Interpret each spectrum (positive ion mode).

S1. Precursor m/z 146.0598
strong (>30%): 118.0652 [C8H8N+ loss of CO] 146.0596 [C9H8NO+ (precursor)]
medium (5-30%): 91.0535 [C7H7+ loss of C2HNO]
weak (<5%): 117.0539 122.0185
What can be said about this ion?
The ion is C9H8NO+. (p = 1.00). Retention time: 2.4 min.

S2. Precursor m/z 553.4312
strong (>30%): 89.0599 [C4H9O2+] 133.0859 [C6H13O3+] 177.1120 [C8H17O4+]
medium (5-30%): 85.1012 [C6H13+] 183.2097 [C13H27+] 221.1388 [C10H21O5+] 227.2367 [C15H31O+] 271.2644 371.2294 553.4325 [C29H61O9+ (precursor)]
Which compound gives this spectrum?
Likely formula C29H60O9 ([M+H]+, ion C29H61O9+). (p = 0.95). Retention time: 4.9 min.
Chance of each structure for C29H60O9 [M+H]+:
CCCCCCCCCCCCCOCCOCCOCCOCCOCCOCCOCCOCCO: 36%
CC(C)CCCCCCCCCCOCCOCCOCCOCCOCCOCCOCCOCCO: 5%
other: 59%

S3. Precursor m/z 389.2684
strong (>30%): 325.2520 [C23H33O+ loss of CH2O2 + H2O] 371.2577 [C24H35O3+ loss of H2O]
medium (5-30%): 145.1008 [C11H13+] 147.1163 [C11H15+] 199.1479 [C15H19+] 307.2416 [C23H31+ loss of CH6O4] 326.2552 335.2363 [C24H31O+ loss of 3 H2O] 353.2477 [C24H33O2+ loss of 2 H2O] 372.2606
Annotation?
The ion is C24H37O4+. Likely class: Steroids and steroid derivatives. (p = 1.00). Retention time: 3.5 min.

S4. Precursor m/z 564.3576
strong (>30%): 89.0607 133.0849 [C6H13O3+] 177.1121 [C8H17O4+] 547.3336 [C24H51O13+ loss of NH3] 564.3600 [C24H54NO13+ (precursor)]
medium (5-30%): 175.0963 [C8H15O4+] 178.1134 221.1412 [C13H19NO2+•] 265.1646 [C12H25O6+] 548.3289 [C23H50NO13+ loss of CH4]
What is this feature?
The ion is C24H54NO13+. Likely class: Organooxygen compounds. (p = 1.00). Retention time: 1.0 min.

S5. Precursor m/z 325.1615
strong (>30%): 325.1610 [C15H26NaO6+ (precursor)]
medium (5-30%): 81.0698 [C6H9+] 123.1164 [C9H15+] 124.1226 243.1539 265.1408 [C13H22NaO4+ loss of C2H4O2] 323.1811
weak (<5%): 93.0697 [C7H9+] 263.1598 266.1450
Best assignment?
Likely formula C15H26O6 ([M+Na]+, ion C15H26NaO6+). (p = 0.94). Retention time: 3.3 min.
Chance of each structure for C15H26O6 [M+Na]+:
2,2-bis(acetyloxymethyl)heptyl acetate, CCCCCC(COC(C)=O)(COC(C)=O)COC(C)=O: 8%
(3,6-diacetyloxy-2,4-dimethylheptyl) acetate, CC(=O)OCC(C)C(OC(C)=O)C(C)CC(C)OC(C)=O: 8%
other: 84%

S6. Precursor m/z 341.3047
strong (>30%): 81.0701 [C6H9+] 83.0856 [C6H11+] 93.0697 [C7H9+] 95.0854 [C7H11+] 109.1014 [C8H13+] 121.1008 [C9H13+] 135.1169 [C10H15+] 287.2722 [C21H35+ loss of 3 H2O] 305.2837 [C21H37O+ loss of 2 H2O] 323.2942 [C21H39O2+ loss of H2O]
What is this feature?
Likely formula C21H40O3 ([M+H]+, ion C21H41O3+). (p = 0.98). Retention time: 5.1 min.
Chance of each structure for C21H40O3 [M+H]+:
henicosa-12,15-diene-1,2,4-triol, CCCCCC=CCC=CCCCCCCCC(O)CC(O)CO: 27%
henicosa-12,15-diene-1,2,3-triol, CCCCCC=CCC=CCCCCCCCCC(O)C(O)CO: 5%
other: 68%

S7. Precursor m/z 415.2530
strong (>30%): 89.0594 [C4H9O2+] 133.0856 [C6H13O3+] 177.1122 [C8H17O4+]
medium (5-30%): 87.0429 [C4H7O2+] 107.0694 [C4H11O3+] 221.1386 [C10H21O5+] 327.2014 [C14H31O8+ loss of C4H8O2] 415.2522 [C18H39O10+ (precursor)]
weak (<5%): 134.0888 239.1470
What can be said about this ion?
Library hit: Nonaethylene glycol; C18H38O10; [M+H]+; OCCOCCOCCOCCOCCOCCOCCOCCOCCO. A positional isomer or stereoisomer could give the same spectrum. Retention time: 0.6 min.

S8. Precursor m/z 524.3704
strong (>30%): 104.1068 [C5H14NO+] 184.0729 [C5H15NO4P+] 524.3705 [C26H55NO7P+ (precursor)]
medium (5-30%): 86.0963 [C5H12N+] 124.9996 [C2H6O4P+] 506.3589 [C26H53NO6P+ loss of H2O]
weak (<5%): 89.0596 133.0858 185.0765 509.4019
Best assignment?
Fragments are those of a lysophosphatidylcholine. Mass fits LPC 18:0, C26H54NO7P, as [M+H]+. The spectrum gives chain length, not branching or attachment site. Retention time: 5.0 min.

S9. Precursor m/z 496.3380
strong (>30%): 104.1068 [C5H14NO+] 184.0729 [C5H15NO4P+] 496.3381 [C24H51NO7P+ (precursor)]
medium (5-30%): 86.0965 [C5H12N+] 124.9994 [C2H6O4P+] 185.0760 478.3276 [C24H49NO6P+ loss of H2O]
What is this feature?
Level 3: LPC 16:0 | C24H50NO7P | [M+H]+. The spectrum gives chain length, not branching or attachment site. Retention time: 4.3 min.

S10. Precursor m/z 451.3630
strong (>30%): 89.0594 133.0856 177.1116
medium (5-30%): 85.1020 [C6H13+] 99.1162 [C7H15+] 113.1320 [C8H17+] 169.1951 [C12H25+] 173.1289 213.2206 [C14H29O+] 283.1737 [C12H27O7+]
Best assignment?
The ion is C24H51O7+. (p = 1.00). Retention time: 4.7 min.

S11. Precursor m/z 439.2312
strong (>30%): 439.2309 [C21H36NaO8+ (precursor)]
medium (5-30%): 121.1006 [C9H13+] 177.1630 [C13H21+] 379.2076 [C19H32NaO6+ loss of C2H4O2] 437.2499 437.3695
weak (<5%): 79.0537 [C6H7+] 95.0860 [C7H11+] 377.2262 436.3444
What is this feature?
Likely formula C21H36O8 ([M+Na]+, ion C21H36NaO8+). Likely class: Carboxylic acids and derivatives. (p = 0.94). Retention time: 4.0 min.

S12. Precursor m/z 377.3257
strong (>30%): 89.0599 133.0857 195.1224 [C8H19O5+]
medium (5-30%): 85.1009 [C6H13+] 90.0648 99.1189 107.0734 151.0958 [C6H15O4+] 196.1285 377.3257 [C21H45O5+ (precursor)]
What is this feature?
Likely formula C21H44O5 ([M+H]+, ion C21H45O5+). (p = 0.97). Retention time: 5.2 min.
Chance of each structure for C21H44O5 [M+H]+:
2-[2-[2-(2-tridecoxyethoxy)ethoxy]ethoxy]ethanol, CCCCCCCCCCCCCOCCOCCOCCOCCO: 43%
2-[2-[2-[2-(11-methyldodecoxy)ethoxy]ethoxy]ethoxy]ethanol, CC(C)CCCCCCCCCCOCCOCCOCCOCCO: 5%
other: 52%

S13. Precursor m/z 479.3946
strong (>30%): 89.0601 133.0855 283.1748 [C12H27O7+]
medium (5-30%): 85.1015 [C6H13+] 99.1173 [C7H15+] 177.1111 197.2253 [C14H29+] 239.1512 285.2790 [C18H37O2+] 479.4004
Identity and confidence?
Likely formula C26H54O7 ([M+H]+, ion C26H55O7+). (p = 0.97). Retention time: 5.4 min.
Chance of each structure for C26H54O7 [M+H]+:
3,6,9,12,15,18-Hexaoxadotriacontan-1-ol, CCCCCCCCCCCCCCOCCOCCOCCOCCOCCOCCO: 47%
other: 53%

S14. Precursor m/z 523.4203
strong (>30%): 89.0595 133.0861 177.1116
medium (5-30%): 85.1014 [C6H13+] 99.1172 [C7H15+] 107.0711 127.1483 [C9H19+] 197.2265 [C14H29+] 327.1993 [C14H31O8+] 523.4158 [C28H59O8+ (precursor)]
Annotation?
Likely formula C28H58O8 ([M+H]+, ion C28H59O8+). (p = 0.94). Retention time: 5.3 min.
Chance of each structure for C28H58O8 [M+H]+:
CCCCCCCCCCCCCCOCCOCCOCCOCCOCCOCCOCCO: 45%
other: 55%

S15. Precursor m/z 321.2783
strong (>30%): 321.2783 [C21H37O2+ (precursor)]
medium (5-30%): 79.0543 [C6H7+] 81.0698 [C6H9+] 87.0438 [C4H7O2+] 95.0850 [C7H11+] 109.1013 [C8H13+] 113.0588 [C6H9O2+] 121.1006 [C9H13+] 135.1177 149.1317 [C11H17+]
Best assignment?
The ion is C21H37O2+. (p = 1.00). Retention time: 5.1 min.

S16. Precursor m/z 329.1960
strong (>30%): 107.0853 [C8H11+] 149.1322 [C11H17+]
medium (5-30%): 79.0537 [C6H7+] 81.0708 93.0695 [C7H9+] 95.0854 [C7H11+] 98.9832 121.1015 [C9H13+] 150.1329 189.1634 [C14H21+]
What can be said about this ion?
Likely formula C17H28O6 ([M+H]+, ion C17H29O6+). (p = 0.93). Retention time: 3.4 min.

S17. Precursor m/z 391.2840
strong (>30%): 309.2571 [C23H33+ loss of CH6O4] 355.2627 [C24H35O2+ loss of 2 H2O] 373.2737 [C24H37O3+ loss of H2O]
medium (5-30%): 145.1017 [C11H13+] 149.1332 [C11H17+] 310.2596 325.2524 337.2525 [C24H33O+ loss of 3 H2O] 356.2627 374.2769
Identity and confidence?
Level 3: C24H38O4 | [M+H]+ | 12-Ketolithocholic acid or isomer | CC(CCC(=O)O)C1CCC2C3CCC4CC(O)CCC4(C)C3CC(=O)C12C. Retention time: 3.5 min.

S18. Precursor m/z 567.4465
strong (>30%): 89.0596 [C4H9O2+] 133.0850 [C6H13O3+] 177.1122 [C8H17O4+]
medium (5-30%): 85.1010 [C6H13+] 141.1636 [C10H21+] 197.2256 [C14H29+] 285.2772 [C18H37O2+] 329.3047 [C20H41O3+] 371.2259 [C16H35O9+] 567.4489 [C30H63O9+ (precursor)]
Best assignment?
Likely formula C30H62O9 ([M+H]+, ion C30H63O9+). (p = 0.95). Retention time: 5.3 min.
Chance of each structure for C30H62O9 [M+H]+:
CCCCCCCCCCCCCCOCCOCCOCCOCCOCCOCCOCCOCCO: 49%
other: 51%

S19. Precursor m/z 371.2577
strong (>30%): 147.1174 [C11H15+] 325.2523 [C23H33O+ loss of CH2O2] 353.2468 [C24H33O2+ loss of H2O] 371.2560 [C24H35O3+ (precursor)]
medium (5-30%): 119.0868 133.1022 145.1000 [C11H13+] 165.1296 307.2426 [C23H31+ loss of CH2O2 + H2O] 326.2543
Which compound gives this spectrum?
The ion is C24H35O3+. Likely class: Steroids and steroid derivatives. (p = 1.00). Retention time: 3.5 min.

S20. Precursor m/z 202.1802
strong (>30%): 174.1856 [C10H24NO+ loss of CO] 202.1802 [C11H24NO2+ (precursor)]
medium (5-30%): 184.1691 [C11H22NO+ loss of H2O]
weak (<5%): 90.0538 145.0630 156.1746 [C10H22N+ loss of CH2O2] 175.1879 185.1724
Best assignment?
Likely formula C11H23NO2 ([M+H]+, ion C11H24NO2+). (p = 0.96). Retention time: 3.0 min.
Chance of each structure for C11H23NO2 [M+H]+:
CCCCCCCCN(C=O)CCO (in silico): 18%
other: 82%

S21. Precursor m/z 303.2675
strong (>30%): 79.0547 [C6H7+] 81.0337 [C5H5O+] 81.0695 [C6H9+] 95.0856 [C7H11+] 121.1015 [C9H13+] 133.1021 135.1171 [C10H15+] 147.1168 [C11H15+] 284.2943 303.2679 [C21H35O+ (precursor)]
Identity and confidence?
The ion is C21H35O+. (p = 1.00). Retention time: 5.2 min.

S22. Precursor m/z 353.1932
strong (>30%): 293.1726 [C15H26NaO4+ loss of C2H4O2] 353.1924 [C17H30NaO6+ (precursor)]
medium (5-30%): 93.0696 [C7H9+] 95.0852 [C7H11+] 151.1488 [C11H19+] 351.2106
weak (<5%): 81.0711 109.1009 [C8H13+] 211.1696 [C13H23O2+] 317.2462
Identity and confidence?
The ion is C17H30NaO6+. (p = 0.95). Retention time: 3.8 min.

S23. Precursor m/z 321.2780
strong (>30%): 81.0698 [C6H9+] 83.0499 [C5H7O+] 91.0550 [C7H7+] 95.0863 [C7H11+] 107.0859 [C8H11+] 135.1168 [C10H15+] 285.2558 [C21H33+ loss of 2 H2O] 303.2681 [C21H35O+ loss of H2O] 319.2640 321.2776 [C21H37O2+ (precursor)]
What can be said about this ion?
The ion is C21H37O2+. (p = 1.00). Retention time: 4.8 min.

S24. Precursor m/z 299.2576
strong (>30%): 81.0703 [C6H9+] 83.0852 [C6H11+] 97.1011 [C7H13+] 109.1017 [C8H13+] 121.1013 [C9H13+] 135.1159 [C10H15+] 141.1273 [C9H17O+] 253.2520 [C17H33O+ loss of CH2O2] 297.2786 299.2571 [C18H35O3+ (precursor)]
Annotation?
The ion is C18H35O3+. (p = 1.00). Retention time: 5.1 min.

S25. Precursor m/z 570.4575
strong (>30%): 89.0598 [C4H9O2+] 133.0856 [C6H13O3+] 177.1122 [C8H17O4+] 553.4299 [C29H61O9+ loss of NH3] 570.4557 [C29H64NO9+ (precursor)]
medium (5-30%): 221.1399 [C13H19NO2+•] 227.2360 [C15H31O+] 271.2640 [C17H35O2+] 371.2281 [C16H35O9+] 554.4359
Identity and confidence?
Likely formula C29H60O9 ([M+NH4]+, ion C29H64NO9+). Likely class: Organooxygen compounds. (p = 0.95). Retention time: 4.9 min.
Chance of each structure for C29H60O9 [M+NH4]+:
CCCCCCCCCCCCCOCCOCCOCCOCCOCCOCCOCCOCCO: 33%
CC(C)CCCCCCCCCCOCCOCCOCCOCCOCCOCCOCCOCCO: 7%
other: 60%

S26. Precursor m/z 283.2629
strong (>30%): 83.0857 [C6H11+] 95.0851 [C7H11+] 97.0657 97.1009 [C7H13+] 125.0969 135.1175 [C10H15+] 149.1321 [C11H17+] 163.1460 247.2423 [C18H31+ loss of 2 H2O] 265.2534 [C18H33O+ loss of H2O]
Annotation?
The ion is C18H35O2+. (p = 1.00). Retention time: 4.9 min.

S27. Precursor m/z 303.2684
strong (>30%): 81.0337 [C5H5O+] 81.0700 [C6H9+] 83.0856 [C6H11+] 95.0855 [C7H11+] 303.2682 [C21H35O+ (precursor)]
medium (5-30%): 93.0699 [C7H9+] 97.1011 [C7H13+] 109.1009 [C8H13+] 119.0852 [C9H11+] 121.1008 [C9H13+]
What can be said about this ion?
The ion is C21H35O+. (p = 1.00). Retention time: 5.8 min.

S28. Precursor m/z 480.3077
strong (>30%): 339.2885 [C21H39O3+]
medium (5-30%): 216.0629 [C5H15NO6P+] 308.2937 [C20H38NO+] 340.2913 419.2489 462.2986 [C23H45NO6P+ loss of H2O] 477.4049 478.4084 480.3081 [C23H47NO7P+ (precursor)]
weak (<5%): 419.3629
Which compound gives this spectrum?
Fragments are those of a lysophosphatidylethanolamine. Mass fits LPE 18:1, C23H46NO7P, as [M+H]+. Retention time: 4.3 min.

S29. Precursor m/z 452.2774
strong (>30%): 311.2577 [C19H35O3+]
medium (5-30%): 114.0900 280.2624 [C18H34NO+] 312.2598 363.1735 391.2285 434.2637 [C21H41NO6P+ loss of H2O] 449.3727 450.3496 452.2772 [C21H43NO7P+ (precursor)]
What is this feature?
[M+H]+ of LPE 16:1, C21H42NO7P (rule-based lipid annotation). Retention time: 3.8 min.

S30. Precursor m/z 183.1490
strong (>30%): 156.1380 [C9H18NO+ loss of HCN] 183.1479 [C10H19N2O+ (precursor)]
medium (5-30%): 113.9648 131.9743 159.9700
weak (<5%): 85.0652 [C5H9O+ loss of C5H10N2] 97.9670 141.9590 177.9818
Which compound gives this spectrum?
Likely formula C10H18N2O ([M+H]+, ion C10H19N2O+). (p = 0.92). Retention time: 1.2 min.

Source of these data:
Species: Homo sapiens
Acquired on: maXis
This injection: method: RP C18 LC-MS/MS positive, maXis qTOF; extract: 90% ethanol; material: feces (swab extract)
Project: AMG 500 antibiotics 09222016
Accession: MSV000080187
